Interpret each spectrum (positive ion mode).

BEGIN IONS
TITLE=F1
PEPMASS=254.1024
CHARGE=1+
137.0598 100 C8H9O2+
122.0364 7
116.9663 6
164.0164 4
91.0545 4 C7H7+
179.0704 4
81.0335 2
76.0393 2
139.0308 2
END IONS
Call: Ion formula C12H16NO5+; adduct and structure open. Energy setting: 50.

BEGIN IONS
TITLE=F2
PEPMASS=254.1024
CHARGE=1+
137.0599 100 C8H9O2+
178.2264 7
179.0700 5 C10H11O3+
91.0542 5 C7H7+
187.0545 5
81.0334 4 C5H5O+
114.0661 4
76.0393 4
90.9477 4
135.9562 3
146.0600 3
107.0491 3
122.0598 3
138.0341 2
176.0709 2
152.9829 2
80.0495 2
94.0652 2
79.0542 2
72.9372 2
119.0851 2
70.0653 2
148.0757 2
97.0284 2
END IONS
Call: Ion formula C12H16NO5+; adduct and structure open. Energy setting: 40.

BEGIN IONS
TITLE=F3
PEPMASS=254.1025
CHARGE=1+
137.0598 100 C8H9O2+
179.0701 15 C10H11O3+
76.0395 8 C2H6NO2+
114.0659 7
176.0705 5 C10H10NO2+
188.0706 5 C11H10NO2+
81.0335 5 C5H5O+
254.1017 4 C12H16NO5+ (precursor)
108.0444 4
146.0602 4
164.0706 4
110.0598 3
231.0447 3
190.0864 3
194.0811 3
236.1027 3
97.0283 3
172.0750 3
231.0152 2
122.0602 2
162.0552 2
174.0916 2
95.0852 2
218.0802 2
208.0964 2
192.1026 2
148.0756 2
166.0973 2
END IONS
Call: Ion formula C12H16NO5+; adduct and structure open. Energy setting: 30.

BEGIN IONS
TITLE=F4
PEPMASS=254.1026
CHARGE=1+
137.0599 100 C8H9O2+
179.0702 8 C10H11O3+
81.0334 6 C5H5O+
114.0661 5
76.0393 5 C2H6NO2+
87.0440 3
84.9596 3
148.0755 3
187.0546 3
56.9648 3
89.0598 3
94.0652 2
80.0496 2
122.0599 2
95.0857 2
110.0600 2
91.0543 2
END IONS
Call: Ion formula C12H16NO5+; adduct and structure open. Energy setting: 40.

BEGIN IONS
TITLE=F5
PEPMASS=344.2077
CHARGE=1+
344.2075 100 C17H30NO6+ (precursor)
85.0287 76 C4H5O2+
319.0564 32
165.0914 29 C10H13O2+
234.0246 24
147.0808 18 C10H11O+
236.0234 17
109.0652 17 C7H9O+
105.0339 16 C7H5O+
118.0656 11 C8H8N+
216.0137 11
282.0712 10
210.0441 10
254.0348 9
267.1231 8 C14H19O5+
91.0545 7 C7H7+
318.0598 7
326.0673 7
300.0816 7
60.0810 7 C3H10N+
119.0859 7 C9H11+
157.0498 6 C7H9O4+
137.0966 6 C9H13O+
192.0334 6
57.0335 6 C3H5O+
119.0691 5
144.1024 5 C7H14NO2+
183.1019 5 C10H15O3+
END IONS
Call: Lipid: CAR 10:2;O2 (C17H29NO6, [M+H]+). Energy setting: 25.

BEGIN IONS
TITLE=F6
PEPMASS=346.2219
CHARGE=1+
346.2222 100 C17H32NO6+ (precursor)
167.1068 9 C10H15O2+
267.0159 9
323.0247 9
149.0960 6 C10H13O+
305.0135 6
266.0185 5
85.0283 5 C4H5O2+
304.9974 5
107.0852 4 C8H11+
121.1009 4 C9H13+
239.0207 4
199.0211 4
225.0388 3
60.0807 3 C3H10N+
158.9586 2
249.0433 2
329.0000 2
207.0647 2
289.9892 2
322.0396 2
169.0841 2
217.0382 2
269.1379 2 C14H21O5+
249.0051 2
265.0158 2
248.0085 2
97.9740 2
END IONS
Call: acylcarnitine; CAR 10:1;O2; C17H31NO6; [M+H]+. Energy setting: 20.

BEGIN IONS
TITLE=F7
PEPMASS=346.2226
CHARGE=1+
85.0286 100 C4H5O2+
107.0857 18 C8H11+
60.0809 14 C3H10N+
121.1013 13 C9H13+
79.0542 11 C6H7+
93.0698 11 C7H9+
271.9796 9
149.0962 9 C10H13O+
308.0007 7
144.1018 6 C7H14NO2+
289.9899 6
175.0388 5 C10H7O3+
95.0490 5 C6H7O+
57.0335 5 C3H5O+
207.0652 4
97.0648 4 C6H9O+
95.0855 4
139.1121 4
71.0491 4
69.0699 4
81.0699 4
70.0652 4
242.9774 3
125.0591 3
125.0958 3
150.8628 3
258.7702 3
136.1146 3
END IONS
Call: Lipid: CAR 10:1;O2 (C17H31NO6, [M+H]+). Energy setting: 40.

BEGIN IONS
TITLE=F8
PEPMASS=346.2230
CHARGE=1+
346.2227 100 C17H32NO6+ (precursor)
199.0216 9
167.1070 8 C10H15O2+
323.0239 7
85.0285 6 C4H5O2+
149.0961 6 C10H13O+
305.0140 4
121.1011 3 C9H13+
165.0545 3 C9H9O3+
60.0808 3 C3H10N+
304.9970 3
130.0499 3 C5H8NO3+
181.0108 2
107.0856 2 C8H11+
207.0650 2
269.1387 1 C14H21O5+
308.0008 1
267.0164 1
211.0964 1
249.0435 1
END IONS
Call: CAR 10:1;O2, C17H31NO6, [M+H]+; acylcarnitine by its class-specific fragments. Energy setting: 20.

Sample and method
Source given for the study: Homo sapiens
Dataset: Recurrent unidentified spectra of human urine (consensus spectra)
